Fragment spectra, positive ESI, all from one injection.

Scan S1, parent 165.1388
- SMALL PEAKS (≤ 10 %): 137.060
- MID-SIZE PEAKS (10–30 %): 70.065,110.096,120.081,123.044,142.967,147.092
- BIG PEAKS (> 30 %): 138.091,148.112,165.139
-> The ion is C10H17N2+. (p = 0.97). tR 1.1 min.
Peaks:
- m/z 70.065 C4H8N+ loss of C6H9N
- m/z 110.096 C7H12N+ loss of C3H5N
- m/z 120.081 C8H10N+ loss of C2H7N
- m/z 148.112 C10H14N+ loss of NH3
- m/z 165.139 C10H17N2+ (precursor)

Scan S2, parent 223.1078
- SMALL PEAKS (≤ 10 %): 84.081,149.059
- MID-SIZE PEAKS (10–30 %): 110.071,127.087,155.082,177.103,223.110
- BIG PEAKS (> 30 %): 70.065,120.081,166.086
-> Tentative: Glycyl-L-phenylalanine (C11H14N2O3, [M+H]+), c1ccccc1CC(NC(=O)CN)C(=O)O, or a close isomer. tR 0.8 min.
Peaks:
- m/z 70.065 C4H8N+
- m/z 84.081 C5H10N+
- m/z 120.081 C8H10N+
- m/z 149.059 C9H9O2+ loss of C2H6N2O
- m/z 166.086 C9H12NO2+ loss of C2H3NO
- m/z 177.103 C10H13N2O+ loss of CH2O2
- m/z 223.110 C11H15N2O3+ (precursor)

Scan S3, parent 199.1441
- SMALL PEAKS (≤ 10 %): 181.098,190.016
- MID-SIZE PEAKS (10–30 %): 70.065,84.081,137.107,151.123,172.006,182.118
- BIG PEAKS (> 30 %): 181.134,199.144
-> The ion is C10H19N2O2+. (p = 0.96). tR 0.5 min.
Peaks:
- m/z 70.065 C4H8N+
- m/z 84.081 C5H10N+
- m/z 137.107 C8H13N2+ loss of C2H6O2
- m/z 151.123 C9H15N2+ loss of CH4O2
- m/z 181.134 C10H17N2O+ loss of H2O
- m/z 182.118 C10H16NO2+ loss of NH3
- m/z 199.144 C10H19N2O2+ (precursor)

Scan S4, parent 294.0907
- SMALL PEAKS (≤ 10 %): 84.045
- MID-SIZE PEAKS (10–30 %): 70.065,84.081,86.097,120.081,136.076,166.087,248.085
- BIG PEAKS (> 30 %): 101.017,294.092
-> Ion C13H16N3O3S+, likely [M+H]+ of C13H15N3O3S; structure open. (p = 0.75). tR 1.4 min.
Peaks:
- m/z 70.065 C4H8N+
- m/z 84.045 C4H6NO+
- m/z 84.081 C5H10N+
- m/z 86.097 C5H12N+
- m/z 101.017 C3H5N2S+
- m/z 120.081 C8H10N+
- m/z 136.076 C8H10NO+
- m/z 166.087 C9H12NO2+
- m/z 248.085 C12H14N3OS+ loss of CH2O2
- m/z 294.092 C13H16N3O3S+ (precursor)
Candidates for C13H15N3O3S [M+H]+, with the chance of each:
- NC1=NC(C(=O)NC(Cc2ccccc2)C(=O)O)CS1 (in silico) (0.21)
- something else (0.79)

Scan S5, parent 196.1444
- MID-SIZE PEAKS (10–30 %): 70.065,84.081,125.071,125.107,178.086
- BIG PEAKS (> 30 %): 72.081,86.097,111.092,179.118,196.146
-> The ion is C10H18N3O+. (p = 0.95). tR 0.3 min.
Peaks:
- m/z 70.065 C4H8N+
- m/z 72.081 C4H10N+
- m/z 84.081 C5H10N+
- m/z 86.097 C5H12N+
- m/z 111.092 C6H11N2+ loss of C4H7NO
- m/z 125.071 C6H9N2O+ loss of C4H9N
- m/z 125.107 C7H13N2+ loss of C3H5NO
- m/z 179.118 C10H15N2O+ loss of NH3
- m/z 196.146 C10H18N3O+ (precursor)

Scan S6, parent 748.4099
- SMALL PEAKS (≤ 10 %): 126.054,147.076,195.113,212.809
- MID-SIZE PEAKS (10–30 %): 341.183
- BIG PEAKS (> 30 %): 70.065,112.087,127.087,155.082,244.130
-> The ion is C33H54N11O9+. (p = 0.94). tR 0.7 min.
Peaks:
- m/z 70.065 C4H8N+
- m/z 112.087 C5H10N3+
- m/z 126.054 C6H8NO2+
- m/z 127.087 C6H11N2O+
- m/z 147.076 C5H11N2O3+
- m/z 155.082 C7H11N2O2+
- m/z 195.113 C10H15N2O2+

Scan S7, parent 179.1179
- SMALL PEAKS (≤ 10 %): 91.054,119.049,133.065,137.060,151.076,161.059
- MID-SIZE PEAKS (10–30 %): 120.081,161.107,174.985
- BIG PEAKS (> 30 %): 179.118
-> The ion is C10H15N2O+. (p = 1.00). tR 1.4 min.
Peaks:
- m/z 91.054 C7H7+ loss of C3H8N2O
- m/z 119.049 C8H7O+ loss of C2H8N2
- m/z 120.081 C8H10N+ loss of C2H5NO
- m/z 133.065 C9H9O+ loss of CH6N2
- m/z 161.107 C10H13N2+ loss of H2O
- m/z 179.118 C10H15N2O+ (precursor)

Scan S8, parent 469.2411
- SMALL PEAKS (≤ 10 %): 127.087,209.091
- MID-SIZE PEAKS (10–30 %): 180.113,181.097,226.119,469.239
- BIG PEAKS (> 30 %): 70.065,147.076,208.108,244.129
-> Ion C20H33N6O7+, likely [M+H]+ of C20H32N6O7; structure open. (p = 0.98). tR 0.3 min.
Peaks:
- m/z 70.065 C4H8N+
- m/z 127.087 C6H11N2O+
- m/z 147.076 C5H11N2O3+
- m/z 180.113 C9H14N3O+
- m/z 181.097 C9H13N2O2+
- m/z 208.108 C10H14N3O2+
- m/z 209.091 C10H13N2O3+
- m/z 226.119 C10H16N3O3+
- m/z 244.129 C10H18N3O4+
- m/z 469.239 C20H33N6O7+ (precursor)
Candidates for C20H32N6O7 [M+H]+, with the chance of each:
- NC(=O)CCC(N)C(=O)N1CCCC1C(=O)N1CCCC1C(=O)NC(CCC(N)=O)C(=O)O (in silico) (0.22)
- something else (0.78)

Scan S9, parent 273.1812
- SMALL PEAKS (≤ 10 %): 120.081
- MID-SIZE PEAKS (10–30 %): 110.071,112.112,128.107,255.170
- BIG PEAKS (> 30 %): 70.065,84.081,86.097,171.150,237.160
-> Ion C13H25N2O4+, likely [M+H]+ of C13H24N2O4; structure open. (p = 0.79). tR 1.2 min.
Peaks:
- m/z 70.065 C4H8N+
- m/z 84.081 C5H10N+
- m/z 86.097 C5H12N+
- m/z 112.112 C7H14N+
- m/z 120.081 C8H10N+
- m/z 128.107 C7H14NO+
- m/z 171.150 C9H19N2O+
- m/z 237.160 C13H21N2O2+ loss of 2 H2O
- m/z 255.170 C13H23N2O3+ loss of H2O

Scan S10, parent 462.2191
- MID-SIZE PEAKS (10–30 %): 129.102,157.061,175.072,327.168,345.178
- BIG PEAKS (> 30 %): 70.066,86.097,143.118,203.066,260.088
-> Ion C18H32N5O9+, likely [M+H]+ of C18H31N5O9; structure open. (p = 0.97). tR 0.8 min.
Peaks:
- m/z 70.066 C4H8N+
- m/z 86.097 C5H12N+
- m/z 129.102 C6H13N2O+
- m/z 143.118 C7H15N2O+
- m/z 157.061 C6H9N2O3+
- m/z 175.072 C6H11N2O4+
- m/z 203.066 C7H11N2O5+
- m/z 260.088 C9H14N3O6+
- m/z 345.178 C14H25N4O6+

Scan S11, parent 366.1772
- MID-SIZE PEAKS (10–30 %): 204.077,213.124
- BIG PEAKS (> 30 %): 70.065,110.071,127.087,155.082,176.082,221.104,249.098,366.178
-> The ion is C16H24N5O5+. (p = 0.98). tR 0.6 min.
Peaks:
- m/z 70.065 C4H8N+
- m/z 110.071 C5H8N3+
- m/z 127.087 C6H11N2O+
- m/z 155.082 C7H11N2O2+
- m/z 176.082 C9H10N3O+
- m/z 204.077 C10H10N3O2+
- m/z 213.124 C10H17N2O3+
- m/z 221.104 C10H13N4O2+
- m/z 249.098 C11H13N4O3+
- m/z 366.178 C16H24N5O5+ (precursor)
Candidates, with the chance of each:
- CC(C)C(NC(=O)C(Cc1cnc[nH]1)NC(=O)C(N)CCC(=O)O)C(=O)O as [M+H-H2O]+ (0.14)
- CC(C)C(NC(=O)C(Cc1cnc[nH]1)NC(=O)C1CCC(=O)N1)C(=O)O as [M+H]+ (in silico) (0.12)
- something else (0.74)

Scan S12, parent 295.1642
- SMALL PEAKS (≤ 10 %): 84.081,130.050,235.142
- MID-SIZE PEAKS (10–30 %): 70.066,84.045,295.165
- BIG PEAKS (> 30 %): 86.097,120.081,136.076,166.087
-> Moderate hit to H-Tyr-Leu-OH, CC(C)CC(NC(=O)C(N)Cc1ccc(O)cc1)C(=O)O; C15H22N2O4 as [M+H]+. The formula is firmer than the structure. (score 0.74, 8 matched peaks). tR 1.4 min.
Peaks:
- m/z 70.066 C4H8N+
- m/z 84.045 C4H6NO+
- m/z 84.081 C5H10N+
- m/z 86.097 C5H12N+
- m/z 120.081 C8H10N+
- m/z 136.076 C8H10NO+
- m/z 166.087 C9H12NO2+
- m/z 295.165 C15H23N2O4+ (precursor)

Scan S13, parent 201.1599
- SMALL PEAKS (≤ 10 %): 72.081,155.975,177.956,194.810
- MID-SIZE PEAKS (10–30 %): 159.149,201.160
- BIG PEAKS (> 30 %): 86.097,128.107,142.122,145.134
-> [M+H]+ of C10H20N2O2; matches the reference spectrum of CCC(=O)NCCCCCNC(C)=O. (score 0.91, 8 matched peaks). tR 1.3 min.
Peaks:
- m/z 72.081 C4H10N+
- m/z 86.097 C5H12N+
- m/z 128.107 C7H14NO+ loss of C3H7NO
- m/z 142.122 C8H16NO+ loss of C2H5NO
- m/z 145.134 C7H17N2O+ loss of C3H4O
- m/z 159.149 C8H19N2O+ loss of C2H2O
- m/z 201.160 C10H21N2O2+ (precursor)

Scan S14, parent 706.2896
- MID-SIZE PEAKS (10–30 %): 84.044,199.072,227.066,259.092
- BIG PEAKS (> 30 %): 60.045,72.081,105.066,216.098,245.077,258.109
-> The ion is C27H44N7O15+. (p = 0.98). tR 0.4 min.
Peaks:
- m/z 60.045 C2H6NO+
- m/z 72.081 C4H10N+
- m/z 84.044 C4H6NO+
- m/z 105.066 C3H9N2O2+
- m/z 199.072 C8H11N2O4+
- m/z 216.098 C8H14N3O4+
- m/z 227.066 C9H11N2O5+
- m/z 245.077 C9H13N2O6+
- m/z 258.109 C10H16N3O5+
- m/z 259.092 C10H15N2O6+

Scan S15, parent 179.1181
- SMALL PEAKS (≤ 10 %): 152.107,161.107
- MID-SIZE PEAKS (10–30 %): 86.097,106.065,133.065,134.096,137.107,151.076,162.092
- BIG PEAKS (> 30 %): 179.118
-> The ion is C10H15N2O+. (p = 0.98). tR 0.7 min.
Peaks:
- m/z 86.097 C5H12N+ loss of C5H3NO
- m/z 106.065 C7H8N+ loss of C3H7NO
- m/z 133.065 C9H9O+ loss of CH6N2
- m/z 134.096 C9H12N+ loss of CH3NO
- m/z 137.107 C8H13N2+ loss of C2H2O
- m/z 152.107 C9H14NO+ loss of HCN
- m/z 161.107 C10H13N2+ loss of H2O
- m/z 162.092 C10H12NO+ loss of NH3
- m/z 179.118 C10H15N2O+ (precursor)

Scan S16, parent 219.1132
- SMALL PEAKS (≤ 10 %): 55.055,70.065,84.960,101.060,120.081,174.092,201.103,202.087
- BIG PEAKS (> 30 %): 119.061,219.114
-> Ion C12H15N2O2+, likely [M+H]+ of C12H14N2O2; structure open. (p = 0.96). tR 1.4 min.
Peaks:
- m/z 55.055 C4H7+
- m/z 70.065 C4H8N+
- m/z 101.060 C5H9O2+
- m/z 119.061 C7H7N2+
- m/z 120.081 C8H10N+ loss of C4H5NO2
- m/z 174.092 C11H12NO+ loss of CH3NO
- m/z 201.103 C12H13N2O+ loss of H2O
- m/z 202.087 C12H12NO2+ loss of NH3
- m/z 219.114 C12H15N2O2+ (precursor)
Candidates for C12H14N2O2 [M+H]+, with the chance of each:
- 5-(benzimidazol-1-yl)pentanoic acid, O=C(O)CCCCn1cnc2ccccc21 (0.18)
- something else (0.82)

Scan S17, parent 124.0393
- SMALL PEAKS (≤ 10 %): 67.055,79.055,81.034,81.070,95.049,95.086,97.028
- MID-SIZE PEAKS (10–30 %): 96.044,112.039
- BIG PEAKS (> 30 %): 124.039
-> The ion is C6H6NO2+. (p = 1.00). tR 0.8 min.
Peaks:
- m/z 81.034 C5H5O+ loss of HNCO
- m/z 96.044 C5H6NO+ loss of CO
- m/z 97.028 C5H5O2+ loss of HCN
- m/z 124.039 C6H6NO2+ (precursor)
Candidates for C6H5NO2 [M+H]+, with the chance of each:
- nicotinic acid, O=C(O)c1cccnc1 (0.30)
- something else (0.70)

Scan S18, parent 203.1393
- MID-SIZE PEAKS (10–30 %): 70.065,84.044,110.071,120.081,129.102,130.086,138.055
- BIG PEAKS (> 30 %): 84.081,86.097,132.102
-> Ion C9H19N2O3+, likely [M+H]+ of C9H18N2O3; structure open. (p = 0.95). tR 0.6 min.
Peaks:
- m/z 70.065 C4H8N+
- m/z 84.044 C4H6NO+
- m/z 84.081 C5H10N+
- m/z 86.097 C5H12N+
- m/z 120.081 C8H10N+ loss of CH9NO3
- m/z 129.102 C6H13N2O+ loss of C3H6O2
- m/z 130.086 C6H12NO2+ loss of C3H7NO
- m/z 132.102 C6H14NO2+ loss of C3H5NO
Candidates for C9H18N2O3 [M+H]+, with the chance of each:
- Ala-Ile, CCC(C)C(NC(=O)C(C)N)C(=O)O (0.13)
- Ala-Leu, CC(C)CC(NC(=O)C(C)N)C(=O)O (0.04)
- something else (0.83)

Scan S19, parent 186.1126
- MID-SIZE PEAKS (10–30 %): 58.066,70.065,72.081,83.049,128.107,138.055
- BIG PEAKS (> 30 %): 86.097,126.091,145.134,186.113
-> The ion is C9H16NO3+. (p = 1.00). tR 0.8 min.
Peaks:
- m/z 58.066 C3H8N+
- m/z 70.065 C4H8N+
- m/z 72.081 C4H10N+
- m/z 83.049 C5H7O+
- m/z 86.097 C5H12N+
- m/z 126.091 C7H12NO+ loss of C2H4O2
- m/z 128.107 C7H14NO+ loss of C2H2O2
- m/z 138.055 C7H8NO2+ loss of C2H8O
- m/z 186.113 C9H16NO3+ (precursor)

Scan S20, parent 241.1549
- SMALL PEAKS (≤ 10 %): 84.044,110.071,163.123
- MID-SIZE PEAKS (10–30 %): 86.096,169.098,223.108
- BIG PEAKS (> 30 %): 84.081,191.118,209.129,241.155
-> The ion is C12H21N2O3+. (p = 0.96). tR 1.3 min.
Peaks:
- m/z 84.044 C4H6NO+
- m/z 84.081 C5H10N+
- m/z 86.096 C5H12N+
- m/z 163.123 C10H15N2+ loss of C2H6O3
- m/z 169.098 C8H13N2O2+ loss of C4H8O
- m/z 191.118 C11H15N2O+ loss of CH6O2
- m/z 209.129 C11H17N2O2+ loss of CH4O
- m/z 241.155 C12H21N2O3+ (precursor)

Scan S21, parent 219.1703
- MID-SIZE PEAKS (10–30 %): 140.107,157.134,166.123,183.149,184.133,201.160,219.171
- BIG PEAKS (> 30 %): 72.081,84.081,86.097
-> The ion is C10H23N2O3+. (p = 0.99). tR 0.2 min.
Peaks:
- m/z 72.081 C4H10N+
- m/z 84.081 C5H10N+
- m/z 86.097 C5H12N+
- m/z 140.107 C8H14NO+ loss of C2H9NO2
- m/z 157.134 C8H17N2O+ loss of C2H6O2
- m/z 166.123 C10H16NO+ loss of 2 H2O + NH3
- m/z 183.149 C10H19N2O+ loss of 2 H2O
- m/z 184.133 C10H18NO2+ loss of H2O + NH3
- m/z 201.160 C10H21N2O2+ loss of H2O
- m/z 219.171 C10H23N2O3+ (precursor)

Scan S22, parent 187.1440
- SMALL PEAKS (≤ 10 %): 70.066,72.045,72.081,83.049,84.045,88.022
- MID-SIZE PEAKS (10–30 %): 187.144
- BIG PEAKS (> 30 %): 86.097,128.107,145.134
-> Level 2: N-(5-acetamidopentyl)acetamide | C9H18N2O2 | [M+H]+ | CC(=O)NCCCCCNC(C)=O. tR 0.8 min.
Peaks:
- m/z 72.045 C3H6NO+
- m/z 72.081 C4H10N+
- m/z 86.097 C5H12N+
- m/z 128.107 C7H14NO+ loss of C2H5NO
- m/z 145.134 C7H17N2O+ loss of C2H2O
- m/z 187.144 C9H19N2O2+ (precursor)

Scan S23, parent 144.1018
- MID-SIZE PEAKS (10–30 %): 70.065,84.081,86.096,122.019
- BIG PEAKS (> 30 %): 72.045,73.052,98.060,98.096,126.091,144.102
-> The ion is C7H14NO2+. (p = 0.96). tR 0.6 min.
Peaks:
- m/z 70.065 C4H8N+ loss of C3H6O2
- m/z 72.045 C3H6NO+ loss of C4H8O
- m/z 84.081 C5H10N+ loss of C2H4O2
- m/z 86.096 C5H12N+ loss of C2H2O2
- m/z 98.060 C5H8NO+ loss of C2H6O
- m/z 98.096 C6H12N+ loss of CH2O2
- m/z 126.091 C7H12NO+ loss of H2O
- m/z 144.102 C7H14NO2+ (precursor)

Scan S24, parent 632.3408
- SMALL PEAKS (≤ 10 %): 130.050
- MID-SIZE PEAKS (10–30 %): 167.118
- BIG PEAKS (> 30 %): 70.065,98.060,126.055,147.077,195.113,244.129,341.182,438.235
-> Ion C30H46N7O8+, likely [M+H]+ of C30H45N7O8; structure open. Class: Polypeptides. (p = 1.00). tR 0.5 min.
Peaks:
- m/z 70.065 C4H8N+
- m/z 98.060 C5H8NO+
- m/z 126.055 C6H8NO2+
- m/z 130.050 C5H8NO3+
- m/z 147.077 C5H11N2O3+
- m/z 167.118 C9H15N2O+
- m/z 195.113 C10H15N2O2+
- m/z 244.129 C10H18N3O4+
- m/z 341.182 C15H25N4O5+
- m/z 438.235 C20H32N5O6+
Candidates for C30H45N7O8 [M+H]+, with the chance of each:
- NC(=O)CCC(NC(=O)C1CCCN1C(=O)C1CCCN1C(=O)C1CCCN1C(=O)C1CCCN1C(=O)C1CCCN1)C(=O)O (in silico) (0.19)
- something else (0.81)

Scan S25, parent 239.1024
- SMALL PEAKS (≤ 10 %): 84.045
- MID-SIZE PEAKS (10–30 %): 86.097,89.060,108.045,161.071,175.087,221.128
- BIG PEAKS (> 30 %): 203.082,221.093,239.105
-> No confident match or formula. tR 1.1 min.

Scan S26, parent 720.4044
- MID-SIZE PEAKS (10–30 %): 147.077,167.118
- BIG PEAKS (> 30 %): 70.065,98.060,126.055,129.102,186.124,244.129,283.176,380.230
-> Ion C33H54N9O9+, likely [M+H]+ of C33H53N9O9; structure open. Class: Polypeptides. (p = 0.99). tR 0.4 min.
Peaks:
- m/z 70.065 C4H8N+
- m/z 98.060 C5H8NO+
- m/z 126.055 C6H8NO2+
- m/z 129.102 C6H13N2O+
- m/z 147.077 C5H11N2O3+
- m/z 167.118 C9H15N2O+
- m/z 186.124 C8H16N3O2+
- m/z 244.129 C10H18N3O4+
Candidates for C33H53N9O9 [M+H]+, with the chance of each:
- NCCCCC(NC(=O)CNC(=O)C1CCCN1C(=O)C1CCCN1C(=O)C1CCCN1)C(=O)N1CCCC1C(=O)NC(CCC(N)=O)C(=O)O (in silico) (0.19)
- something else (0.81)

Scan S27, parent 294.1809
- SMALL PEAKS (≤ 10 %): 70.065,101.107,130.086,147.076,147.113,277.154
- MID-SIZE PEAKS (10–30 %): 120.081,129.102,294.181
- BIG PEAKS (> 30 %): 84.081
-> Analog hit: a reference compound | NCCCCC(NC(=O)Cc1ccccc1)C(=O)O | [M+H]+ | delta +29.0265 | +CH3N. That gives C15H23N3O3 ([M+H]+). Treat the relationship as a lead only. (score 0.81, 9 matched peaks). tR 0.4 min.
Peaks:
- m/z 84.081 C5H10N+
- m/z 101.107 C5H13N2+
- m/z 120.081 C8H10N+
- m/z 129.102 C6H13N2O+
- m/z 130.086 C6H12NO2+
- m/z 147.113 C6H15N2O2+
- m/z 277.154 C15H21N2O3+ loss of NH3
- m/z 294.181 C15H24N3O3+ (precursor)

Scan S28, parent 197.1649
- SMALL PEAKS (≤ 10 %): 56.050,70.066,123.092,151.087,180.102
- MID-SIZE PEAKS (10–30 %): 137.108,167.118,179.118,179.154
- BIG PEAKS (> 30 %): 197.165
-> Best ion formula, uncertain: C11H21N2O+. (p = 0.86). tR 1.0 min.
Peaks:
- m/z 56.050 C3H6N+
- m/z 70.066 C4H8N+
- m/z 123.092 C7H11N2+ loss of C4H10O
- m/z 137.108 C8H13N2+ loss of C3H8O
- m/z 167.118 C9H15N2O+ loss of C2H6
- m/z 179.154 C11H19N2+ loss of H2O
- m/z 197.165 C11H21N2O+ (precursor)

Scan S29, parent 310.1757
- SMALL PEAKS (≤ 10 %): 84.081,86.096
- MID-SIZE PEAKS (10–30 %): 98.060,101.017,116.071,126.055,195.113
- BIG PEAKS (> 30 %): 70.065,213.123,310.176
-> The ion is C15H24N3O4+. Class: Polypeptides. (p = 1.00). tR 0.6 min.
Peaks:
- m/z 70.065 C4H8N+
- m/z 84.081 C5H10N+
- m/z 86.096 C5H12N+
- m/z 98.060 C5H8NO+
- m/z 116.071 C5H10NO2+
- m/z 126.055 C6H8NO2+
- m/z 195.113 C10H15N2O2+
- m/z 213.123 C10H17N2O3+ loss of C5H7NO
- m/z 310.176 C15H24N3O4+ (precursor)

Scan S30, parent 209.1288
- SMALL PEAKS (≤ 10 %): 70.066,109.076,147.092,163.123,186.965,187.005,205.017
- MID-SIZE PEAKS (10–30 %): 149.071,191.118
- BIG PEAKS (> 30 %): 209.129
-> The ion is C11H17N2O2+. (p = 0.94). tR 1.2 min.
Peaks:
- m/z 70.066 C4H8N+
- m/z 109.076 C6H9N2+
- m/z 147.092 C9H11N2+ loss of C2H6O2
- m/z 149.071 C8H9N2O+ loss of C3H8O
- m/z 163.123 C10H15N2+ loss of CH2O2
- m/z 191.118 C11H15N2O+ loss of H2O
- m/z 209.129 C11H17N2O2+ (precursor)

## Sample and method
Source: Homo sapiens
Mass spectrometer: Q Exactive
Study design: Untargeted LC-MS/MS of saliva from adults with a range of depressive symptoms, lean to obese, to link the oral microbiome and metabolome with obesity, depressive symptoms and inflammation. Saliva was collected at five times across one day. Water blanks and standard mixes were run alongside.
This injection: extract: 80% methanol; material: saliva; time: 10:00 h
Data set: SEED - Saliva Dataset
Repository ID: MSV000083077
